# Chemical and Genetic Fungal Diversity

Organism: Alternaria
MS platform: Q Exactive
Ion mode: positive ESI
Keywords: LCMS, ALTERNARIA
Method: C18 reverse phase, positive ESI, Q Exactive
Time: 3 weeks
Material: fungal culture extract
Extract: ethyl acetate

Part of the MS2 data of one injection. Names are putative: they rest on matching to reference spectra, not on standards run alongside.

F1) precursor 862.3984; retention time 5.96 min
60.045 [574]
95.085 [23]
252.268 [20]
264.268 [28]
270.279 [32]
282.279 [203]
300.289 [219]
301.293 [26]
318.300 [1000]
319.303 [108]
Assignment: No annotation.

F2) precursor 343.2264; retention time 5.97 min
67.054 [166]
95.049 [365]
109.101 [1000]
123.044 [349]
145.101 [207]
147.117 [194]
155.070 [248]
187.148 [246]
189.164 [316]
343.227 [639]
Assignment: The ion is C22H31O3+. Confidence 1.00.
Annotated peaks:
  m/z 67.054 C5H7+
  m/z 95.049 C6H7O+
  m/z 109.101 C8H13+
  m/z 123.044 C7H7O2+
  m/z 145.101 C11H13+
  m/z 147.117 C11H15+
  m/z 155.070 C8H11O3+
  m/z 187.148 C14H19+
  m/z 189.164 C14H21+
  m/z 343.227 C22H31O3+ precursor

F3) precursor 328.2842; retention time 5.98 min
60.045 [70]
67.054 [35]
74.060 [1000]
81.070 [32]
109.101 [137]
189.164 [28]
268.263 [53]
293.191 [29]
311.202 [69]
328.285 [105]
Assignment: The ion is C19H38NO3+. Confidence 0.99.
Annotated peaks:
  m/z 60.045 C2H6NO+
  m/z 74.060 C3H8NO+
  m/z 109.101 C8H13+
  m/z 268.263 C17H34NO+ (loss of C2H4O2)
  m/z 328.285 C19H38NO3+ precursor

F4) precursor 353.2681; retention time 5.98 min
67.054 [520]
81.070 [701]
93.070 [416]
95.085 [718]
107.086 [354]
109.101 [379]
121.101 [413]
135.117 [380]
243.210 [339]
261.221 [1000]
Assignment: Lipid MG 18:3 (C21H36O4, [M+H]+); chains and positions are not fixed. Confidence 0.93.
Annotated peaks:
  m/z 67.054 C5H7+
  m/z 81.070 C6H9+
  m/z 93.070 C7H9+
  m/z 95.085 C7H11+
  m/z 107.086 C8H11+
  m/z 109.101 C8H13+
  m/z 135.117 C10H15+
  m/z 243.210 C18H27+
  m/z 261.221 C18H29O+ (loss of C3H8O3)

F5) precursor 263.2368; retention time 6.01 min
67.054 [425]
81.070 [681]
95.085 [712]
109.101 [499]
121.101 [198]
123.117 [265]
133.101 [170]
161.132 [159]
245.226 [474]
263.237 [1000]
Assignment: The ion is C18H31O+. Likely class: Fatty Acyls. Confidence 1.00.
Annotated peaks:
  m/z 67.054 C5H7+
  m/z 81.070 C6H9+
  m/z 95.085 C7H11+
  m/z 109.101 C8H13+
  m/z 123.117 C9H15+
  m/z 133.101 C10H13+
  m/z 161.132 C12H17+
  m/z 245.226 C18H29+ (loss of H2O)
  m/z 263.237 C18H31O+ precursor

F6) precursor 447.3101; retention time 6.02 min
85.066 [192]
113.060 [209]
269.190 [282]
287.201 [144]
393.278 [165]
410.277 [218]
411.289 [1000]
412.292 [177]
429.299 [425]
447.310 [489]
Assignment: The ion is C27H43O5+. Confidence 1.00.
Annotated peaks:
  m/z 85.066 C5H9O+
  m/z 113.060 C6H9O2+
  m/z 269.190 C19H25O+
  m/z 287.201 C19H27O2+
  m/z 393.278 C27H37O2+ (loss of 3 H2O)
  m/z 411.289 C27H39O3+ (loss of 2 H2O)
  m/z 429.299 C27H41O4+ (loss of H2O)
  m/z 447.310 C27H43O5+ precursor

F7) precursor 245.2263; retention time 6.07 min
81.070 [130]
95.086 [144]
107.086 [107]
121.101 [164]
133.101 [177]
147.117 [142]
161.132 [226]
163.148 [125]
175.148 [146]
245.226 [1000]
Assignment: The ion is C18H29+. Confidence 1.00.
Annotated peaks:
  m/z 81.070 C6H9+
  m/z 95.086 C7H11+
  m/z 107.086 C8H11+
  m/z 133.101 C10H13+
  m/z 147.117 C11H15+ (loss of C7H14)
  m/z 161.132 C12H17+ (loss of C6H12)
  m/z 163.148 C12H19+ (loss of C6H10)
  m/z 175.148 C13H19+ (loss of C5H10)
  m/z 245.226 C18H29+ precursor

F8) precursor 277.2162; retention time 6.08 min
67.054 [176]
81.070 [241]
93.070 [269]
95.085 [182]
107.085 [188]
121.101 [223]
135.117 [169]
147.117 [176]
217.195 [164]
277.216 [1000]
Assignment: The ion is C18H29O2+. Confidence 1.00.
Annotated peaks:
  m/z 67.054 C5H7+
  m/z 81.070 C6H9+
  m/z 93.070 C7H9+
  m/z 95.085 C7H11+
  m/z 107.085 C8H11+
  m/z 135.117 C10H15+
  m/z 147.117 C11H15+
  m/z 217.195 C16H25+ (loss of C2H4O2)
  m/z 277.216 C18H29O2+ precursor

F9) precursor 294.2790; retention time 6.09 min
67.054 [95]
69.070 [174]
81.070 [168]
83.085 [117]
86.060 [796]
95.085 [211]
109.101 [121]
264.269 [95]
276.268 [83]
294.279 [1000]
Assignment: The ion is C19H36NO+. Confidence 0.99.
Annotated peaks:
  m/z 67.054 C5H7+
  m/z 69.070 C5H9+
  m/z 81.070 C6H9+
  m/z 83.085 C6H11+
  m/z 86.060 C4H8NO+
  m/z 95.085 C7H11+
  m/z 109.101 C8H13+
  m/z 264.269 C18H34N+ (loss of CH2O)
  m/z 276.268 C19H34N+ (loss of H2O)
  m/z 294.279 C19H36NO+ precursor

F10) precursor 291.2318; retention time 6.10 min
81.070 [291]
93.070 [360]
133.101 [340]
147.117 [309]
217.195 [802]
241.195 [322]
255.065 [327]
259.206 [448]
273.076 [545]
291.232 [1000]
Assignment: The ion is C19H31O2+. Confidence 1.00.
Annotated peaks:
  m/z 81.070 C6H9+
  m/z 93.070 C7H9+
  m/z 133.101 C10H13+
  m/z 147.117 C11H15+
  m/z 217.195 C16H25+ (loss of C3H6O2)
  m/z 241.195 C18H25+ (loss of CH6O2)
  m/z 259.206 C18H27O+ (loss of CH4O)
  m/z 291.232 C19H31O2+ precursor

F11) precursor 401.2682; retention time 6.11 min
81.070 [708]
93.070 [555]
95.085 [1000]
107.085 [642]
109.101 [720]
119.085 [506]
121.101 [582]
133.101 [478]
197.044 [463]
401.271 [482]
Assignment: The ion is C25H37O4+. Confidence 1.00.
Annotated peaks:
  m/z 81.070 C6H9+
  m/z 93.070 C7H9+
  m/z 95.085 C7H11+
  m/z 107.085 C8H11+
  m/z 109.101 C8H13+
  m/z 119.085 C9H11+
  m/z 133.101 C10H13+
  m/z 401.271 C25H37O4+ precursor

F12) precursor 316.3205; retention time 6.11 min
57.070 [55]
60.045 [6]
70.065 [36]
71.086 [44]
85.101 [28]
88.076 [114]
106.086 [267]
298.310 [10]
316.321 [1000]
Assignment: The ion is C19H42NO2+. Confidence 1.00.
Annotated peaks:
  m/z 57.070 C4H9+
  m/z 71.086 C5H11+
  m/z 85.101 C6H13+
  m/z 316.321 C19H42NO2+ precursor

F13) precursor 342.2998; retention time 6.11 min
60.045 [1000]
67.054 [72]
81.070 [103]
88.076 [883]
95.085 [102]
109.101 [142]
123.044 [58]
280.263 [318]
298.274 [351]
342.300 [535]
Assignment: Best ion formula, uncertain: C20H40NO3+. Confidence 0.81.
Annotated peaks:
  m/z 60.045 C2H6NO+
  m/z 67.054 C5H7+
  m/z 81.070 C6H9+
  m/z 88.076 C4H10NO+
  m/z 95.085 C7H11+
  m/z 109.101 C8H13+
  m/z 123.044 C7H7O2+
  m/z 280.263 C18H34NO+ (loss of C2H6O2)
  m/z 298.274 C18H36NO2+ (loss of C2H4O)
  m/z 342.300 C20H40NO3+ precursor

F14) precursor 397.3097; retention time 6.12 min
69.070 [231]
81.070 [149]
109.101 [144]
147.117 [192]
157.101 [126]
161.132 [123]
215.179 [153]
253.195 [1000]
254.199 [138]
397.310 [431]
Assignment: The ion is C27H41O2+. Confidence 1.00.
Annotated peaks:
  m/z 69.070 C5H9+
  m/z 81.070 C6H9+
  m/z 109.101 C8H13+
  m/z 147.117 C11H15+
  m/z 157.101 C12H13+
  m/z 161.132 C12H17+
  m/z 215.179 C16H23+
  m/z 253.195 C19H25+
  m/z 397.310 C27H41O2+ precursor

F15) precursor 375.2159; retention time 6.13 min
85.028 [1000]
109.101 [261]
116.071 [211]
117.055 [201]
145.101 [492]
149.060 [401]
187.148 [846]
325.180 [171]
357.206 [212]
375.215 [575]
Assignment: The ion is C22H31O5+. Confidence 1.00.
Annotated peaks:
  m/z 85.028 C4H5O2+
  m/z 109.101 C8H13+
  m/z 117.055 C5H9O3+
  m/z 145.101 C11H13+
  m/z 149.060 C9H9O2+
  m/z 187.148 C14H19+
  m/z 325.180 C21H25O3+ (loss of CH6O2)
  m/z 357.206 C22H29O4+ (loss of H2O)
  m/z 375.215 C22H31O5+ precursor

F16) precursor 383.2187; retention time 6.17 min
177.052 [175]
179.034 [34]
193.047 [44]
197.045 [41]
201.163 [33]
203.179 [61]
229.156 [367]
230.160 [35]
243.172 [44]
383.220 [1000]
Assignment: Likely formula C22H32O4 ([M+Na]+, ion C22H32NaO4+). Confidence 0.93.
Annotated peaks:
  m/z 177.052 C8H10NaO3+
  m/z 179.034 C9H7O4+
  m/z 193.047 C8H10NaO4+
  m/z 201.163 C15H21+
  m/z 203.179 C15H23+
  m/z 229.156 C14H22NaO+
  m/z 243.172 C15H24NaO+
  m/z 383.220 C22H32NaO4+ precursor

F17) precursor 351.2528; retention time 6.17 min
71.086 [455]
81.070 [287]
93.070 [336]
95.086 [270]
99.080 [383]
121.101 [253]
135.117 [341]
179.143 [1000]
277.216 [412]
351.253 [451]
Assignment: The ion is C21H35O4+. Confidence 1.00.
Annotated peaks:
  m/z 71.086 C5H11+
  m/z 81.070 C6H9+
  m/z 93.070 C7H9+
  m/z 95.086 C7H11+
  m/z 99.080 C6H11O+
  m/z 135.117 C10H15+
  m/z 179.143 C12H19O+
  m/z 277.216 C18H29O2+ (loss of C3H6O2)
  m/z 351.253 C21H35O4+ precursor

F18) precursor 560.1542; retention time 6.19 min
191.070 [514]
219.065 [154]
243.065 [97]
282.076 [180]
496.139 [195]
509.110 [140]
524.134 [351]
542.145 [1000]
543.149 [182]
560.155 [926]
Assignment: The ion is C30H26NO10+. Confidence 0.98.
Annotated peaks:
  m/z 191.070 C11H11O3+
  m/z 219.065 C12H11O4+
  m/z 243.065 C14H11O4+
  m/z 282.076 C16H12NO4+
  m/z 496.139 C29H22NO7+ (loss of CH2O2 + H2O)
  m/z 509.110 C29H19NO8+•
  m/z 524.134 C30H22NO8+ (loss of 2 H2O)
  m/z 542.145 C30H24NO9+ (loss of H2O)
  m/z 560.155 C30H26NO10+ precursor

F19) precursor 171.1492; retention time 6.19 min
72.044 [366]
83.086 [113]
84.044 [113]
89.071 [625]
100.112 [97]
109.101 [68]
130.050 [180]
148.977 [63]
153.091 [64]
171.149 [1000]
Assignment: Likely formula C9H18N2O ([M+H]+, ion C9H19N2O+). Confidence 0.93.
Chance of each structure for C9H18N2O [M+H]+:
  3-Cyclohexyl-1,1-dimethylurea, CN(C)C(=O)NC1CCCCC1, p=14%
  not listed, p=86%
Annotated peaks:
  m/z 72.044 C3H6NO+ (loss of C6H13N)
  m/z 83.086 C6H11+ (loss of C3H8N2O)
  m/z 84.044 C4H6NO+ (loss of C5H13N)
  m/z 89.071 C3H9N2O+ (loss of C6H10)
  m/z 100.112 C6H14N+ (loss of C3H5NO)
  m/z 109.101 C8H13+ (loss of CH6N2O)
  m/z 171.149 C9H19N2O+ precursor

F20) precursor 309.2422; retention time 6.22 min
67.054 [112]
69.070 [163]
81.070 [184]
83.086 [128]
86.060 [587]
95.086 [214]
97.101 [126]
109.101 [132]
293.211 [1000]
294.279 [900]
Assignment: The ion is C19H33O3+. Confidence 1.00.
Annotated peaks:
  m/z 67.054 C5H7+
  m/z 69.070 C5H9+
  m/z 81.070 C6H9+
  m/z 83.086 C6H11+
  m/z 95.086 C7H11+
  m/z 97.101 C7H13+
  m/z 109.101 C8H13+
  m/z 293.211 C18H29O3+ (loss of CH4)

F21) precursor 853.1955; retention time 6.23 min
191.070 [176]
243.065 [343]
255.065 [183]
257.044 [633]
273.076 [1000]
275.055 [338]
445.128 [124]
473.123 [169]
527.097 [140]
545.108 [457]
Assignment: Unknown.

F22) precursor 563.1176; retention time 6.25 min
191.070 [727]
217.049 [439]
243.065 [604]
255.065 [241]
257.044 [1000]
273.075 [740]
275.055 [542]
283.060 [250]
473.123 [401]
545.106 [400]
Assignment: Likely formula C29H22O12 ([M+H]+, ion C29H23O12+). Confidence 0.90.
Annotated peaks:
  m/z 191.070 C11H11O3+
  m/z 217.049 C12H9O4+
  m/z 243.065 C14H11O4+
  m/z 255.065 C15H11O4+
  m/z 257.044 C14H9O5+
  m/z 273.075 C15H13O5+
  m/z 275.055 C14H11O6+
  m/z 283.060 C16H11O5+
  m/z 473.123 C27H21O8+ (loss of C2H2O4)
  m/z 545.106 C29H21O11+ (loss of H2O)

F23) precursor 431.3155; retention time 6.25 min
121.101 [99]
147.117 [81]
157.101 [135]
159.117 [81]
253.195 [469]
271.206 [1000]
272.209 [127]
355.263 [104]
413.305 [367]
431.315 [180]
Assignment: Level 3: related to the [M+H]+ ion of diosgenin, CC1CCC2(OC1)OC1CC3C4CC=C5CC(O)CCC5(C)C4CCC3(C)C1C2C, with +O (+15.9949 Da). (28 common, 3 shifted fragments) So [M+H]+ of C27H42O4. Most simply an extra oxygen (hydroxylated or oxidized form), position undetermined. Treat the relationship as a lead only.
Annotated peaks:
  m/z 147.117 C11H15+
  m/z 157.101 C12H13+
  m/z 159.117 C12H15+
  m/z 253.195 C19H25+
  m/z 271.206 C19H27O+
  m/z 431.315 C27H43O4+ precursor

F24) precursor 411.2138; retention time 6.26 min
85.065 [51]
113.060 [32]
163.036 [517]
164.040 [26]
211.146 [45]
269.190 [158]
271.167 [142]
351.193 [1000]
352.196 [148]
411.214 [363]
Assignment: Likely formula C23H32O5 ([M+Na]+, ion C23H32NaO5+). Confidence 0.94.
Annotated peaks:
  m/z 85.065 C5H9O+
  m/z 163.036 C7H8NaO3+
  m/z 269.190 C19H25O+
  m/z 271.167 C16H24NaO2+
  m/z 351.193 C21H28NaO3+ (loss of C2H4O2)
  m/z 411.214 C23H32NaO5+ precursor

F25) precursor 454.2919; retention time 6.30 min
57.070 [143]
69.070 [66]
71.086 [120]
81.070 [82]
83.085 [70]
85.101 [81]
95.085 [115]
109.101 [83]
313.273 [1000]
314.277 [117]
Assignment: Fragments are those of a lysophosphatidylethanolamine. Mass fits LPE 16:0, C21H44NO7P, as [M+H]+.
Annotated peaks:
  m/z 57.070 C4H9+
  m/z 69.070 C5H9+
  m/z 71.086 C5H11+
  m/z 81.070 C6H9+
  m/z 83.085 C6H11+
  m/z 85.101 C6H13+
  m/z 95.085 C7H11+
  m/z 109.101 C8H13+
  m/z 313.273 C19H37O3+

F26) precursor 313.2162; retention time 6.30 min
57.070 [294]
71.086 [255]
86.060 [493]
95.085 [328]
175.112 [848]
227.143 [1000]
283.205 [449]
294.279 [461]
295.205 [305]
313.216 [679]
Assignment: The ion is C21H29O2+. Confidence 0.98.
Annotated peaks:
  m/z 57.070 C4H9+
  m/z 71.086 C5H11+
  m/z 95.085 C7H11+
  m/z 175.112 C12H15O+
  m/z 227.143 C16H19O+ (loss of C5H10O)
  m/z 283.205 C20H27O+ (loss of CH2O)
  m/z 295.205 C21H27O+ (loss of H2O)
  m/z 313.216 C21H29O2+ precursor

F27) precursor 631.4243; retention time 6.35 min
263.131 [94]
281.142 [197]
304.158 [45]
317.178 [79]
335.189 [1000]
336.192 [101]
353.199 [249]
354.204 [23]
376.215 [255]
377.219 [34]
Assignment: Unknown.

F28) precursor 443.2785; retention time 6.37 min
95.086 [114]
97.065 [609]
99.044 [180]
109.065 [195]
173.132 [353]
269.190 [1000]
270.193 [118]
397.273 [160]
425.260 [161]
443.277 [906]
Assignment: The ion is C27H39O5+. Confidence 1.00.
Annotated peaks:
  m/z 95.086 C7H11+
  m/z 97.065 C6H9O+
  m/z 99.044 C5H7O2+
  m/z 109.065 C7H9O+
  m/z 173.132 C13H17+
  m/z 269.190 C19H25O+
  m/z 397.273 C26H37O3+ (loss of CH2O2)
  m/z 443.277 C27H39O5+ precursor

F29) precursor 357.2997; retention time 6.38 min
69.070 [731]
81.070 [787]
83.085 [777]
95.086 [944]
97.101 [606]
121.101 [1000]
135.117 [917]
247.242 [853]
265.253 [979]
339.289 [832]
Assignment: Lipid MG 18:1 (C21H40O4, [M+H]+), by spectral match. Double-bond position and branching are not determined.
Annotated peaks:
  m/z 69.070 C5H9+
  m/z 81.070 C6H9+
  m/z 83.085 C6H11+
  m/z 95.086 C7H11+
  m/z 97.101 C7H13+
  m/z 135.117 C10H15+
  m/z 247.242 C18H31+
  m/z 265.253 C18H33O+ (loss of C3H8O3)
  m/z 339.289 C21H39O3+ (loss of H2O)

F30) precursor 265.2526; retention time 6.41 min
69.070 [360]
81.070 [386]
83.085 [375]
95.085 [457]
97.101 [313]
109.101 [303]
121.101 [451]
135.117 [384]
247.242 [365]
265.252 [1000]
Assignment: The ion is C18H33O+. Likely class: Fatty Acyls. Confidence 1.00.
Annotated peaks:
  m/z 69.070 C5H9+
  m/z 81.070 C6H9+
  m/z 83.085 C6H11+
  m/z 95.085 C7H11+
  m/z 97.101 C7H13+
  m/z 109.101 C8H13+
  m/z 135.117 C10H15+
  m/z 247.242 C18H31+ (loss of H2O)
  m/z 265.252 C18H33O+ precursor

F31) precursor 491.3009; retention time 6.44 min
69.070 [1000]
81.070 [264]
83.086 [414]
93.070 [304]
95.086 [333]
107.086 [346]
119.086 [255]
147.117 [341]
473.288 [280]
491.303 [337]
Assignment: The ion is C28H43O7+. Confidence 0.97.
Annotated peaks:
  m/z 69.070 C5H9+
  m/z 81.070 C6H9+
  m/z 83.086 C6H11+
  m/z 93.070 C7H9+
  m/z 95.086 C7H11+
  m/z 107.086 C8H11+
  m/z 119.086 C9H11+
  m/z 147.117 C11H15+
  m/z 491.303 C28H43O7+ precursor

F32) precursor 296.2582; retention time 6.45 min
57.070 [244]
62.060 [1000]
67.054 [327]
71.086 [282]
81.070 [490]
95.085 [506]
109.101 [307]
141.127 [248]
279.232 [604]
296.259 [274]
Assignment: Fragments are those of a N-acylethanolamine. Mass fits NAE 16:2, C18H33NO2, as [M+H]+.
Annotated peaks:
  m/z 57.070 C4H9+
  m/z 62.060 C2H8NO+
  m/z 67.054 C5H7+
  m/z 71.086 C5H11+
  m/z 81.070 C6H9+
  m/z 95.085 C7H11+
  m/z 109.101 C8H13+
  m/z 141.127 C9H17O+
  m/z 279.232 C18H31O2+ (loss of NH3)
  m/z 296.259 C18H34NO2+ precursor

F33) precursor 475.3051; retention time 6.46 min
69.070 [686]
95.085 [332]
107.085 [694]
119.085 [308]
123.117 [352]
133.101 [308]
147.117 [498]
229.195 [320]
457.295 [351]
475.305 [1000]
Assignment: The ion is C28H43O6+. Confidence 0.99.
Annotated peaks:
  m/z 69.070 C5H9+
  m/z 95.085 C7H11+
  m/z 107.085 C8H11+
  m/z 119.085 C9H11+
  m/z 123.117 C9H15+
  m/z 133.101 C10H13+
  m/z 147.117 C11H15+
  m/z 229.195 C17H25+
  m/z 457.295 C28H41O5+ (loss of H2O)
  m/z 475.305 C28H43O6+ precursor

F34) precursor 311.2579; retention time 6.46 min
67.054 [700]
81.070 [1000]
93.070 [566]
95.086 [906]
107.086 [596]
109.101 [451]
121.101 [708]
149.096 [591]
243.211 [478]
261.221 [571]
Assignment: The ion is C19H35O3+. Confidence 1.00.
Annotated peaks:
  m/z 67.054 C5H7+
  m/z 81.070 C6H9+
  m/z 93.070 C7H9+
  m/z 95.086 C7H11+
  m/z 107.086 C8H11+
  m/z 109.101 C8H13+
  m/z 149.096 C10H13O+
  m/z 243.211 C18H27+ (loss of CH8O3)
  m/z 261.221 C18H29O+ (loss of CH6O2)

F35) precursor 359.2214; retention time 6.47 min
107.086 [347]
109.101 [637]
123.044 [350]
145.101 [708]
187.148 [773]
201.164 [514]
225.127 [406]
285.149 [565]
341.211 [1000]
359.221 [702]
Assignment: The ion is C22H31O4+. Likely class: Prenol lipids. Confidence 1.00.
Annotated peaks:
  m/z 107.086 C8H11+
  m/z 109.101 C8H13+
  m/z 123.044 C7H7O2+
  m/z 145.101 C11H13+
  m/z 187.148 C14H19+
  m/z 201.164 C15H21+
  m/z 225.127 C16H17O+
  m/z 285.149 C18H21O3+ (loss of C4H10O)
  m/z 341.211 C22H29O3+ (loss of H2O)
  m/z 359.221 C22H31O4+ precursor

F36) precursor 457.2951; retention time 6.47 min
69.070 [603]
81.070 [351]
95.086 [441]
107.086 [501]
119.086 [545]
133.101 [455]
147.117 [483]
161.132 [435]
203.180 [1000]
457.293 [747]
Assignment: The ion is C28H41O5+. Confidence 0.99. May be an in-source fragment of F33.
Annotated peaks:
  m/z 69.070 C5H9+
  m/z 81.070 C6H9+
  m/z 95.086 C7H11+
  m/z 107.086 C8H11+
  m/z 119.086 C9H11+
  m/z 133.101 C10H13+
  m/z 147.117 C11H15+
  m/z 161.132 C12H17+
  m/z 203.180 C15H23+
  m/z 457.293 C28H41O5+ precursor

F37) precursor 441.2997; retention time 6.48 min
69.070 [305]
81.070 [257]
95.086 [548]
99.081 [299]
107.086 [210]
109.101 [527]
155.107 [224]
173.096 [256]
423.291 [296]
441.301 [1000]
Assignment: The ion is C28H41O4+. Confidence 0.99.
Annotated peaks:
  m/z 69.070 C5H9+
  m/z 81.070 C6H9+
  m/z 95.086 C7H11+
  m/z 99.081 C6H11O+
  m/z 107.086 C8H11+
  m/z 109.101 C8H13+
  m/z 155.107 C9H15O2+
  m/z 173.096 C12H13O+
  m/z 423.291 C28H39O3+ (loss of H2O)
  m/z 441.301 C28H41O4+ precursor

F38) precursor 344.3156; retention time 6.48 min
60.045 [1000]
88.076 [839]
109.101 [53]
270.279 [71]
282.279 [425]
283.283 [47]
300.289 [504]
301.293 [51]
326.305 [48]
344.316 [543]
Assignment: Likely formula C20H41NO3 ([M+H]+, ion C20H42NO3+). Confidence 0.70.
Chance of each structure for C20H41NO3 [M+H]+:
  4-(hydroxymethyl)-2-methyl-6-tetradecyl-1,3-oxazinan-5-ol, CCCCCCCCCCCCCCC1OC(C)NC(CO)C1O, p=39%
  not listed, p=61%
Annotated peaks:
  m/z 60.045 C2H6NO+
  m/z 88.076 C4H10NO+
  m/z 109.101 C8H13+
  m/z 270.279 C17H36NO+ (loss of C3H6O2)
  m/z 282.279 C18H36NO+ (loss of C2H6O2)
  m/z 300.289 C18H38NO2+ (loss of C2H4O)
  m/z 326.305 C20H40NO2+ (loss of H2O)
  m/z 344.316 C20H42NO3+ precursor
